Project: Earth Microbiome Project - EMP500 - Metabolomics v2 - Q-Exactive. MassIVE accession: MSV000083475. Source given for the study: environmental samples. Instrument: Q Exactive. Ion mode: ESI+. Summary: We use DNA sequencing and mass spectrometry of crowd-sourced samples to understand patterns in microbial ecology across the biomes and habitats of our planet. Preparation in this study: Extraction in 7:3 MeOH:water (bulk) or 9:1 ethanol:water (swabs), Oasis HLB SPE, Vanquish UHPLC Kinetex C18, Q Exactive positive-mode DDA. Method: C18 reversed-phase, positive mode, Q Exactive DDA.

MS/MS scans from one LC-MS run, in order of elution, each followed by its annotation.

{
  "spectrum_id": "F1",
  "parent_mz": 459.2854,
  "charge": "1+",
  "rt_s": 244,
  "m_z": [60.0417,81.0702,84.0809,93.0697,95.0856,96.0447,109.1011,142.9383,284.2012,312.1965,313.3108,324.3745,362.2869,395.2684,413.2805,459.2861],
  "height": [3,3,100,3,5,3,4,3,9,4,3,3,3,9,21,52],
  "label": ["","","C5H10N+","","C7H11+","","","","C19H26NO+ (C7H13NO4 lost)","","","","","C25H35N2O2+ (CH2O2 + H2O lost)","C25H37N2O3+ (CH2O2 lost)","C26H39N2O5+ precursor"]
}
Best formula C26H38N2O5 as [M+H]+; not identified further.

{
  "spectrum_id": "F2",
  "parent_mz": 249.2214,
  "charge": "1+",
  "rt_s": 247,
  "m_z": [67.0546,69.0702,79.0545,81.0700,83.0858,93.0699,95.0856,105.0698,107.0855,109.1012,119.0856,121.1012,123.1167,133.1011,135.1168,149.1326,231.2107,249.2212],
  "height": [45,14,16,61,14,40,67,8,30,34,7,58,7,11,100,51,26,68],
  "label": ["C5H7+ (C12H22O lost)","C5H9+ (C12H20O lost)","C6H7+ (C11H22O lost)","C6H9+ (C11H20O lost)","C6H11+ (C11H18O lost)","C7H9+ (C10H20O lost)","C7H11+ (C10H18O lost)","C8H9+ (C9H20O lost)","C8H11+ (C9H18O lost)","C8H13+ (C9H16O lost)","C9H11+ (C8H18O lost)","","C9H15+ (C8H14O lost)","","","C11H17+ (C6H12O lost)","C17H27+ (H2O lost)","C17H29O+ precursor"]
}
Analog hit: FA 16:1 | [M+H-H2O]+ | delta +12.0000 | +C. That gives C17H29O+. Treat the relationship as a lead only.

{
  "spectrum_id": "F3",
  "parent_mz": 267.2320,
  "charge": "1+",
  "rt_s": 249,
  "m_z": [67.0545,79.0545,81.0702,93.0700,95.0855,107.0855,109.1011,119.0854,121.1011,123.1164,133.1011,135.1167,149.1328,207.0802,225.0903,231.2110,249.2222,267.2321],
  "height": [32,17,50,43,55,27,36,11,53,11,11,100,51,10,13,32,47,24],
  "label": ["C5H7+","C6H7+ (C11H24O2 lost)","C6H9+ (C11H22O2 lost)","C7H9+ (C10H22O2 lost)","C7H11+ (C10H20O2 lost)","C8H11+ (C9H20O2 lost)","C8H13+ (C9H18O2 lost)","C9H11+ (C8H20O2 lost)","","C9H15+ (C8H16O2 lost)","","","C11H17+ (C6H14O2 lost)","","","C17H27+ (2 H2O lost)","C17H29O+ (H2O lost)","C17H31O2+ precursor"]
}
Composition C17H31O2+; not identified further.

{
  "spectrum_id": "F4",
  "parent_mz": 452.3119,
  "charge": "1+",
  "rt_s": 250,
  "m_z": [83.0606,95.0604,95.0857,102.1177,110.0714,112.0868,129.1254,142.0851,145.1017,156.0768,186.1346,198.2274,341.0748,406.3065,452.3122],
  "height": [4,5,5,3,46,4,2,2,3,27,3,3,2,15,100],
  "label": ["C4H7N2+","C5H7N2+","C7H11+","","C5H8N3+","C5H10N3+","","","C11H13+","C6H10N3O2+","","","","C23H40N3O3+ (CH2O2 lost)","C24H42N3O5+ precursor"]
}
Likely formula C24H41N3O5 ([M+H]+, ion C24H42N3O5+). Likely class: Carboxylic acids and derivatives.
Possible structures for C24H41N3O5 [M+H]+ (probability): 0.09 O=C(O)CCCCCCCCCCCCCCCCC(=O)NC(Cc1cnc[nH]1)C(=O)O (in silico); 0.05 O=C(CCCCCCCC1OC1CCCCCCCCO)NC(Cc1cnc[nH]1)C(=O)O (in silico); 0.86 other

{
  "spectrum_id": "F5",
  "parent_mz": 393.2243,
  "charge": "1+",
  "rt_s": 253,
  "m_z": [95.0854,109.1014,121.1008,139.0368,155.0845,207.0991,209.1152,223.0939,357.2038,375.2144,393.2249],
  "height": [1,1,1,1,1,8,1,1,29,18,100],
  "label": ["","","","","","C10H16NaO3+ (C10H18O3 lost)","C10H18NaO3+ (C10H16O3 lost)","C10H16NaO4+ (C10H18O2 lost)","","C20H32NaO5+ (H2O lost)","C20H34NaO6+ precursor"]
}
Likely formula C20H34O6 ([M+Na]+, ion C20H34NaO6+). Likely class: Fatty Acyls.

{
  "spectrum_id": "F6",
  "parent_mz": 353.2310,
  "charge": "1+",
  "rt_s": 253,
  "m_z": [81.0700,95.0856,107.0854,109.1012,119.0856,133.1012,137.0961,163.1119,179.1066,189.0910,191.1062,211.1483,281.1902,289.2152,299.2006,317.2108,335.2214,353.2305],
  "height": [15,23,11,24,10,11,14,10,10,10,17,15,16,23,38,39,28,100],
  "label": ["C6H9+","C7H11+","C8H11+","C8H13+","C9H11+","","C9H13O+","C11H15O+ (C9H18O4 lost)","C11H15O2+ (C9H18O3 lost)","C12H13O2+ (C8H20O3 lost)","C12H15O2+ (C8H18O3 lost)","","C20H25O+ (H8O4 lost)","","C20H27O2+ (3 H2O lost)","C20H29O3+ (2 H2O lost)","C20H31O4+ (H2O lost)","C20H33O5+ precursor"]
}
Ion formula probably C20H33O5+. Another ion of the same compound would help confirm this.

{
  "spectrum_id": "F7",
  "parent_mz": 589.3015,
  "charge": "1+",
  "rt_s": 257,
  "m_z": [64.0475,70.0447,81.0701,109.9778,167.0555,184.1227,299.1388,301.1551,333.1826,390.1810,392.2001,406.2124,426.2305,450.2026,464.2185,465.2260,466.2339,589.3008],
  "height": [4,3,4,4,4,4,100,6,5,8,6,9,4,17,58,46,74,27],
  "label": ["","","","","","","C17H19N2O3+","C17H21N2O3+","","C23H24N3O3+ (C10H17NO3 lost)","C28H26NO+ (C5H15N3O5 lost)","C24H28N3O3+ (C9H13NO3 lost)","","C25H28N3O5+ (C8H13NO lost)","C26H30N3O5+ (C7H11NO lost)","","C26H32N3O5+ (C7H9NO lost)","C33H41N4O6+ precursor"]
}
Likely formula C33H40N4O6 ([M+H]+, ion C33H41N4O6+). Likely class: Tetrapyrroles and derivatives.

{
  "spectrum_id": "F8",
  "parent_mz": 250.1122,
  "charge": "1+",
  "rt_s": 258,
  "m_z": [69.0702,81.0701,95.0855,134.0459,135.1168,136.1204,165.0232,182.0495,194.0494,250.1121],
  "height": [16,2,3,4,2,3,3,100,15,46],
  "label": ["C5H9+ (C6H7N5S lost)","","","C5H4N5+ (C6H12S lost)","","","","C6H8N5S+ (C5H8 lost)","C7H8N5S+ (C4H8 lost)","C11H16N5S+ precursor"]
}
Composition C11H16N5S+; not identified further.

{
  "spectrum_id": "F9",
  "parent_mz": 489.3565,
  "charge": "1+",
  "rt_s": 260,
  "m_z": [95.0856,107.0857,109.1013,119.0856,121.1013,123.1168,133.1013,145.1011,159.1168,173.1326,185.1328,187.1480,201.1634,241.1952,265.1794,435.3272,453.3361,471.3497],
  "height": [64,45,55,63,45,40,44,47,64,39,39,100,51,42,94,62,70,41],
  "label": ["C7H11+","C8H11+","C8H13+","C9H11+","","C9H15+","","C11H13+","C12H15+","C13H17+","C14H17+","C14H19+","C15H21+","C18H25+","C16H25O3+","C30H43O2+ (3 H2O lost)","C30H45O3+ (2 H2O lost)",""]
}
Composition C30H49O5+; not identified further. Likely class: Prenol lipids.

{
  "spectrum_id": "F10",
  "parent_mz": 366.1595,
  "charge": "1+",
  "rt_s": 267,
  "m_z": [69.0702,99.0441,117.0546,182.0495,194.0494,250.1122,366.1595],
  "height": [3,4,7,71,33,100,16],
  "label": ["","","C5H9O3+","C6H8N5S+ (C10H16O3 lost)","C7H8N5S+ (C9H16O3 lost)","C11H16N5S+ (C5H8O3 lost)","C16H24N5O3S+ precursor"]
}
Likely formula C16H23N5O3S ([M+H]+, ion C16H24N5O3S+). Likely class: Purine nucleosides.
Possible structures for C16H23N5O3S [M+H]+ (probability): 0.19 CSc1nc(NCC=C(C)C)c2ncn(C3CC(O)C(CO)O3)c2n1 (in silico); 0.81 other

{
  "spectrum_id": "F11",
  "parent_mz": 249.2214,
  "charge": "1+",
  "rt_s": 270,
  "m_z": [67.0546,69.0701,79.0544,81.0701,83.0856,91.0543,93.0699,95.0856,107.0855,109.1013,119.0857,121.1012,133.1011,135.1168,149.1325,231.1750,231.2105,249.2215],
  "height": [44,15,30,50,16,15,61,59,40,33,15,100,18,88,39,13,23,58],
  "label": ["C5H7+ (C12H22O lost)","C5H9+ (C12H20O lost)","C6H7+ (C11H22O lost)","C6H9+ (C11H20O lost)","C6H11+ (C11H18O lost)","C7H7+ (C10H22O lost)","C7H9+ (C10H20O lost)","C7H11+ (C10H18O lost)","C8H11+ (C9H18O lost)","C8H13+ (C9H16O lost)","C9H11+ (C8H18O lost)","","","","C11H17+ (C6H12O lost)","","C17H27+ (H2O lost)","C17H29O+ precursor"]
}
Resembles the [M+H]+ spectrum of FA 18:4 (m/z 277.2162); the precursor differs by -CO. So [M+H]+ of C17H28O. Treat the relationship as a lead only.

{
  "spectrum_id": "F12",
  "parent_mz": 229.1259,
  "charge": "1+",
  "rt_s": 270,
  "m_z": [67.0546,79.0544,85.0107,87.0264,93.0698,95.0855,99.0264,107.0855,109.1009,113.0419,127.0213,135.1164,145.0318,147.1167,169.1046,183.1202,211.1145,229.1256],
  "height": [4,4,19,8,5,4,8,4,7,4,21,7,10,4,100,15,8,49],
  "label": ["C5H7+ (C7H14O2S lost)","C6H7+ (C6H14O2S lost)","C4H5S+ (C8H16O2 lost)","C4H7S+ (C8H14O2 lost)","C7H9+ (C5H12O2S lost)","C7H11+ (C5H10O2S lost)","C5H7S+ (C7H14O2 lost)","C8H11+ (C4H10O2S lost)","C8H13+ (C4H8O2S lost)","C6H9S+ (C6H12O2 lost)","C6H7OS+ (C6H14O lost)","","C6H9O2S+ (C6H12 lost)","","C10H17S+ (C2H4O2 lost)","C11H19S+ (CH2O2 lost)","C12H19OS+ (H2O lost)","C12H21O2S+ precursor"]
}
Composition C12H21O2S+; not identified further.

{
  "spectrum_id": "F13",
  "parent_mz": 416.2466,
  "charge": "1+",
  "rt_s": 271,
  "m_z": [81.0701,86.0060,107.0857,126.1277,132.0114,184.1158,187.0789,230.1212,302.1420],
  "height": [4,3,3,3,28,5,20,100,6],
  "label": ["","","","","C4H6NO2S+","C10H18NS+","C9H15O2S+","C11H20NO2S+ (C10H18O3 lost)","C14H24NO4S+ (C7H14O lost)"]
}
Best formula C21H37NO5S as [M+H]+; not identified further.

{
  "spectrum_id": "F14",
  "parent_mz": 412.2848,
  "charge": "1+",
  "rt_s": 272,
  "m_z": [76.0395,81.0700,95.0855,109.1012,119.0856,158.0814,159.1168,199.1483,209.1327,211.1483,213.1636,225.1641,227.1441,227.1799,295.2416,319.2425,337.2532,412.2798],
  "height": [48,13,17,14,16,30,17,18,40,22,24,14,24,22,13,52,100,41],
  "label": ["C2H6NO2+","C6H9+","C7H11+","C8H13+","C9H11+","C7H12NO3+","C12H15+","C15H19+","C16H17+","C16H19+","C16H21+ (C10H17NO3 lost)","C17H21+ (C9H17NO3 lost)","C16H19O+ (C10H19NO2 lost)","C17H23+ (C9H15NO3 lost)","C22H31+ (C4H7NO3 lost)","C24H31+ (C2H7NO3 lost)","C24H33O+ (C2H5NO2 lost)",""]
}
Composition C26H38NO3+; not identified further. Likely class: Steroids and steroid derivatives.

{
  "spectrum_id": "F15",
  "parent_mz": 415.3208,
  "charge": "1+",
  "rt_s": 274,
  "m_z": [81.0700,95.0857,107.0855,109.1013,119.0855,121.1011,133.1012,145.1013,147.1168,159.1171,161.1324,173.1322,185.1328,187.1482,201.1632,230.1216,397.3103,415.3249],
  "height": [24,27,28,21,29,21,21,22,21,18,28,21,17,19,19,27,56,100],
  "label": ["C6H9+","C7H11+","C8H11+","C8H13+","C9H11+","","","C11H13+","C11H15+","C12H15+","C12H17+","C13H17+","C14H17+","C14H19+","C15H21+","","C27H41O2+ (H2O lost)","C27H43O3+ precursor"]
}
Level 3: related to the [M+H-2H2O]+ ion of Muricholic acid, CC(CCC(=O)O)C1CCC2C3C(O)C(O)C4CC(O)CCC4(C)C3CCC12C, with +C3H6 (+42.0470 Da). That gives C27H43O3+. The scaffold is a hypothesis.

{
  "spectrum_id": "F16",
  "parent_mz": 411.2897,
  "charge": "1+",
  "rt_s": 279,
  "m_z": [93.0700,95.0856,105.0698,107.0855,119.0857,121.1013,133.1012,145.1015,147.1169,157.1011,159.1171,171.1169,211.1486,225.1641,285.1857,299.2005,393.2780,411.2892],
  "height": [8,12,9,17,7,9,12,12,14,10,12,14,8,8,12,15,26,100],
  "label": ["C7H9+","C7H11+","C8H9+","C8H11+","C9H11+","","","C11H13+","C11H15+","C12H13+","C12H15+","C13H15+","C16H19+","C17H21+ (C10H18O3 lost)","C19H25O2+ (C8H14O lost)","","C27H37O2+ (H2O lost)","C27H39O3+ precursor"]
}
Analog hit: Iloprost | CC#CCC(C)C(O)C=CC1C(O)CC2CC(=CCCCC(=O)O)CC21 | [M+H-H2O]+ | delta +68.0626 | +C5H8. Ion formula C27H39O3+. The scaffold is a hypothesis.

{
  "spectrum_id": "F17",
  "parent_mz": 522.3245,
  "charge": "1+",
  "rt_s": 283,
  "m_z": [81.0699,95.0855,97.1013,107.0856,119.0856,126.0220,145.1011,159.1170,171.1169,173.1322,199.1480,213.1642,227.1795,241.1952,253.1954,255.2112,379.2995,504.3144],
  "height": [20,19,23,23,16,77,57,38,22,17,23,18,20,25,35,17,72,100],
  "label": ["C6H9+","C7H11+","","C8H11+","C9H11+","C2H8NO3S+","C11H13+","C12H15+","C13H15+","C13H17+","C15H19+","C16H21+","C17H23+","C18H25+","C19H25+","C19H27+","C27H39O+ (C2H9NO4S lost)","C29H46NO4S+ (H2O lost)"]
}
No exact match. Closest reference: Taurocholic acid, CC(CCC(=O)NCCS(=O)(=O)O)C1CCC2C3C(O)CC4CC(O)CCC4(C)C3CC(O)C12C ([M+H-2H2O]+ 480.2778), shifted by +42.0470 (+C3H6). That gives C29H48NO5S+. The formula is firmer than the structure.

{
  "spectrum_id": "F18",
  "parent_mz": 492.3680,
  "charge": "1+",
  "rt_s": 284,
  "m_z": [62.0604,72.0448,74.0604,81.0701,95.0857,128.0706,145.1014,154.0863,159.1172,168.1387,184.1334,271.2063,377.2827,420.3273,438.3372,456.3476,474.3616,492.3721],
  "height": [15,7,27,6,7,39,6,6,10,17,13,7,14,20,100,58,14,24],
  "label": ["C2H8NO+","C3H6NO+","C3H8NO+","C6H9+","C7H11+","C6H10NO2+","C11H13+","C8H12NO2+","C12H15+","C10H18NO+","C10H18NO2+","C19H27O+","","C29H42NO+ (H8O4 lost)","C29H44NO2+ (3 H2O lost)","C29H46NO3+ (2 H2O lost)","","C29H50NO5+ precursor"]
}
Composition C29H50NO5+; not identified further. Likely class: Steroids and steroid derivatives.

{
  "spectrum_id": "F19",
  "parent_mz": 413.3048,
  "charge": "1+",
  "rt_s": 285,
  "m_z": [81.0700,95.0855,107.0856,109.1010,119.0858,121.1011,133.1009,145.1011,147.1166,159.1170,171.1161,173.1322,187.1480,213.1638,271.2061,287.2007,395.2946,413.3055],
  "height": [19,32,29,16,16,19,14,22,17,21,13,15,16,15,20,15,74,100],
  "label": ["C6H9+","C7H11+","C8H11+","C8H13+","C9H11+","","","C11H13+","C11H15+","C12H15+","C13H15+","C13H17+","C14H19+","C16H21+","C19H27O+ (C8H14O2 lost)","","C27H39O2+ (H2O lost)","C27H41O3+ precursor"]
}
Level 3: related to the [M+H-H2O]+ ion of 9-acetyl-17-hydroxy-10,14-dimethyl-20-oxahexacyclo[11.9.0.0<2,10>.0<4,9>.0<14, 19>.0<19,21>]docosane, CC(=O)C12CCCCC1CC1C3CC4OC45CC(O)CCC5(C)C3CCC12C, with +C2H4O (+44.0262 Da). That gives C27H41O3+. The formula is firmer than the structure.

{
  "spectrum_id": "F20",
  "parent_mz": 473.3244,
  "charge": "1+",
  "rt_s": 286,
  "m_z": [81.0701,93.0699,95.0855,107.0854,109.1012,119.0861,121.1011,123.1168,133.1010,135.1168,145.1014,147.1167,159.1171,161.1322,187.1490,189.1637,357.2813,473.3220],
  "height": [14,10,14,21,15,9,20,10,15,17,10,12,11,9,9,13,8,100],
  "label": ["C6H9+","C7H9+","C7H11+","C8H11+","C8H13+","C9H11+","","C9H15+","","","C11H13+","C11H15+","C12H15+","C12H17+","C14H19+","C14H21+","","C29H45O5+ precursor"]
}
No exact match. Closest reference: alisol A 24-acetate, CC(=O)OC(C(O)CC(C)C1=C2CC(O)C3C4(C)CCC(=O)C(C)(C)C4CCC3(C)C2(C)CC1)C(C)(C)O ([M+H-H2O]+ 515.3731), shifted by -42.0470 (-C3H6). Ion formula C29H45O5+. The scaffold is a hypothesis.

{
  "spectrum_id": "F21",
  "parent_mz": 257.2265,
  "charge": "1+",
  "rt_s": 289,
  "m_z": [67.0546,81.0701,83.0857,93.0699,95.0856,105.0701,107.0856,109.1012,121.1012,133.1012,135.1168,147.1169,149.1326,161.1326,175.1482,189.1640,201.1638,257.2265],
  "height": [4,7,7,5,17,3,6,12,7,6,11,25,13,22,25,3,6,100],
  "label": ["C5H7+ (C14H22 lost)","C6H9+ (C13H20 lost)","C6H11+ (C13H18 lost)","C7H9+ (C12H20 lost)","C7H11+ (C12H18 lost)","C8H9+ (C11H20 lost)","C8H11+ (C11H18 lost)","C8H13+ (C11H16 lost)","","","","C11H15+ (C8H14 lost)","C11H17+ (C8H12 lost)","C12H17+ (C7H12 lost)","C13H19+ (C6H10 lost)","C14H21+ (C5H8 lost)","C15H21+ (C4H8 lost)","C19H29+ precursor"]
}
Composition C19H29+; not identified further. Likely class: Steroids and steroid derivatives.
Possible structures (probability): 0.12 Androstane-3,17-diol, CC12CCC3C(CCC4CC(O)CCC43C)C1CCC2O as [M+H-2H2O]+; 0.09 CC12CCCC1C1CC=C3CC(O)CCC3(C)C1CC2 as [M+H-H2O]+; 0.09 CC12CCCC=C1CCC1C2CCC2(C)C(O)CCC12 as [M+H-H2O]+; 0.70 other

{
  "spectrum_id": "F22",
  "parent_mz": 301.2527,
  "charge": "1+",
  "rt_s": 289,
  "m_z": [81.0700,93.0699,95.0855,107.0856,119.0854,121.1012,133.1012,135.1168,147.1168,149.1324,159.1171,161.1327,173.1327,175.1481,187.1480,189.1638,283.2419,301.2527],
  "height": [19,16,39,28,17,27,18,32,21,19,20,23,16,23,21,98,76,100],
  "label": ["C6H9+","C7H9+","C7H11+","C8H11+ (C13H22O lost)","C9H11+ (C12H22O lost)","","","","C11H15+ (C10H18O lost)","C11H17+ (C10H16O lost)","C12H15+ (C9H18O lost)","C12H17+ (C9H16O lost)","C13H17+ (C8H16O lost)","C13H19+ (C8H14O lost)","C14H19+ (C7H14O lost)","C14H21+ (C7H12O lost)","C21H31+ (H2O lost)","C21H33O+ precursor"]
}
Level 3: related to the [M+H-H2O]+ ion of Androsterone, CC12CCC3C(CCC4CC(O)CCC43C)C1CCC2=O, with +C2H4 (+28.0313 Da). Ion formula C21H33O+. The scaffold is a hypothesis.

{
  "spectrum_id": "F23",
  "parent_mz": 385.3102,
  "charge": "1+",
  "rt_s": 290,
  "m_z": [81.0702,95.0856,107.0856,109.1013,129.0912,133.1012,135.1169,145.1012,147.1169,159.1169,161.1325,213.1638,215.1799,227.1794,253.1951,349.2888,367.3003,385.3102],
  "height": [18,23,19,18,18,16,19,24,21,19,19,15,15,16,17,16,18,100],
  "label": ["C6H9+","C7H11+","C8H11+","C8H13+","C7H13O2+","","","C11H13+","C11H15+","C12H15+","C12H17+","C16H21+ (C10H20O2 lost)","C16H23+ (C10H18O2 lost)","","C19H25+ (C7H16O2 lost)","","C26H39O+ (H2O lost)","C26H41O2+ precursor"]
}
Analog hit: 24-oxocholesterol (LMST01010133) | CC(C)C(=O)CCC(C)C1CCC2C3CC=C4CC(O)CCC4(C)C3CCC12C | [M+H-H2O]+ | delta +1.9793 | +O -CH2. That gives C26H41O2+. The link is tentative.

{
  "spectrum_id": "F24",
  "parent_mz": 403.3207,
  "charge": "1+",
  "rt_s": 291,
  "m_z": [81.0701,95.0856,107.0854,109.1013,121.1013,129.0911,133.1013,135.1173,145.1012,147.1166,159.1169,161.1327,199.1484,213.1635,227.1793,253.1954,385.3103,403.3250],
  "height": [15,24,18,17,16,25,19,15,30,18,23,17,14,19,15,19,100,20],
  "label": ["C6H9+","C7H11+","C8H11+","C8H13+","","C7H13O2+","","","C11H13+","C11H15+","C12H15+","C12H17+","C15H19+","C16H21+ (C10H22O3 lost)","C17H23+ (C9H20O3 lost)","","C26H41O2+ (H2O lost)","C26H43O3+ precursor"]
}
Composition C26H43O3+; not identified further. Likely class: Steroids and steroid derivatives.

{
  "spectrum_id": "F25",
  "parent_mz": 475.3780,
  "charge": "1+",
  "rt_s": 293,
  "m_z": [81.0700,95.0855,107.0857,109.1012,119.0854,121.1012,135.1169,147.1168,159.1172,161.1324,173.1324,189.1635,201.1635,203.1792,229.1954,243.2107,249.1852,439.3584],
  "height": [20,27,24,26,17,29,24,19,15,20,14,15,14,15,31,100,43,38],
  "label": ["C6H9+","C7H11+","C8H11+","C8H13+","C9H11+","","","C11H15+","C12H15+","C12H17+","C13H17+","C14H21+","C15H21+","C15H23+","","","C16H25O2+","C30H47O2+ (2 H2O lost)"]
}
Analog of 22-Hydoxy-2-hopen-1-one (CC(C)(O)C1CCC2(C)C1CCC1(C)C2CCC2C3(C)C(=O)C=CC(C)(C)C3CCC21C); mass difference +34.0055, +H2O2. Formula C30H50O4, [M+H]+. The formula is firmer than the structure.

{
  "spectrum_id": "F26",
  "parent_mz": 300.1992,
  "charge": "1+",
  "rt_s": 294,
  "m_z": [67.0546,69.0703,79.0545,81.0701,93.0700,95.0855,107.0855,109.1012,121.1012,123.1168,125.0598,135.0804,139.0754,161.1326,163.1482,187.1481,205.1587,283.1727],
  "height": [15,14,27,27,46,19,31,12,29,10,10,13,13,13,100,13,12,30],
  "label": ["C5H7+","C5H9+","C6H7+","C6H9+","C7H9+","C7H11+","C8H11+ (C8H19NO2S lost)","C8H13+ (C8H17NO2S lost)","","C9H15+ (C7H15NO2S lost)","C7H9O2+ (C9H21NS lost)","C9H11O+ (C7H19NOS lost)","C8H11O2+ (C8H19NS lost)","C12H17+ (C4H13NO2S lost)","C12H19+ (C4H11NO2S lost)","C14H19+ (C2H11NO2S lost)","C14H21O+ (C2H9NOS lost)","C16H27O2S+ (NH3 lost)"]
}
Composition C16H30NO2S+; not identified further.

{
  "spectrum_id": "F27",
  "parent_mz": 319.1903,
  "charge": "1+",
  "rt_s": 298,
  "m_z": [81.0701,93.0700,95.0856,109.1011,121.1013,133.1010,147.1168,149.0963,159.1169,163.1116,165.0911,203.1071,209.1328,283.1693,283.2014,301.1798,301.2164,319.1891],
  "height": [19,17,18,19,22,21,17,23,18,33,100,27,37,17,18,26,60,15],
  "label": ["C6H9+","C7H9+","C7H11+","C8H13+","","","C11H15+ (C8H12O4 lost)","C10H13O+ (C9H14O3 lost)","C12H15+ (C7H12O4 lost)","C11H15O+ (C8H12O3 lost)","C10H13O2+ (C9H14O2 lost)","C13H15O2+ (C6H12O2 lost)","C16H17+ (C3H10O4 lost)","C19H23O2+ (2 H2O lost)","","C19H25O3+ (H2O lost)","","C19H27O4+ precursor"]
}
Composition C19H27O4+; not identified further.
Possible structures for C19H26O4 [M+H]+ (probability): 0.06 COC(=O)C1(C)CCCC2(C)c3cc(OC)c(O)cc3CCC12; 0.03 2-Methoxyestriol, COc1cc2c(cc1O)CCC1C2CCC2(C)C(O)C(O)CC12; 0.03 COc1cc2c(cc1CO)CCC1C(C)(C(=O)O)CCCC21C; 0.88 other

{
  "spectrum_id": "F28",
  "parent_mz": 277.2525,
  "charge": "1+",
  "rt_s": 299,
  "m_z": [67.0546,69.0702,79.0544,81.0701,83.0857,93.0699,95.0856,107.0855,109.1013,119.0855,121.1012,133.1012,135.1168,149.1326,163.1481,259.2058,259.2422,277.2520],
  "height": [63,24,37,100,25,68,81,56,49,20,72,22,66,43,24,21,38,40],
  "label": ["C5H7+","C5H9+","C6H7+ (C13H26O lost)","C6H9+ (C13H24O lost)","C6H11+ (C13H22O lost)","C7H9+ (C12H24O lost)","C7H11+ (C12H22O lost)","C8H11+ (C11H22O lost)","C8H13+ (C11H20O lost)","C9H11+ (C10H22O lost)","","","","C11H17+ (C8H16O lost)","C12H19+ (C7H14O lost)","","C19H31+ (H2O lost)","C19H33O+ precursor"]
}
Composition C19H33O+; not identified further.

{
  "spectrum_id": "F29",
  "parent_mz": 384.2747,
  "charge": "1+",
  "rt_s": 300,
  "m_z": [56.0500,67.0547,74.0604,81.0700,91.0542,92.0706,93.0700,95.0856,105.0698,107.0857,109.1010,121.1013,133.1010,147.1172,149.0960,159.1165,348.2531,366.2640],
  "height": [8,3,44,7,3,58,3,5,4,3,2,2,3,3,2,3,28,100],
  "label": ["C3H6N+","","C3H8NO+","C6H9+","","C3H10NO2+","","C7H11+","","","","","","","","","C21H34NO3+ (2 H2O lost)","C21H36NO4+ (H2O lost)"]
}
Composition C21H38NO5+; not identified further.
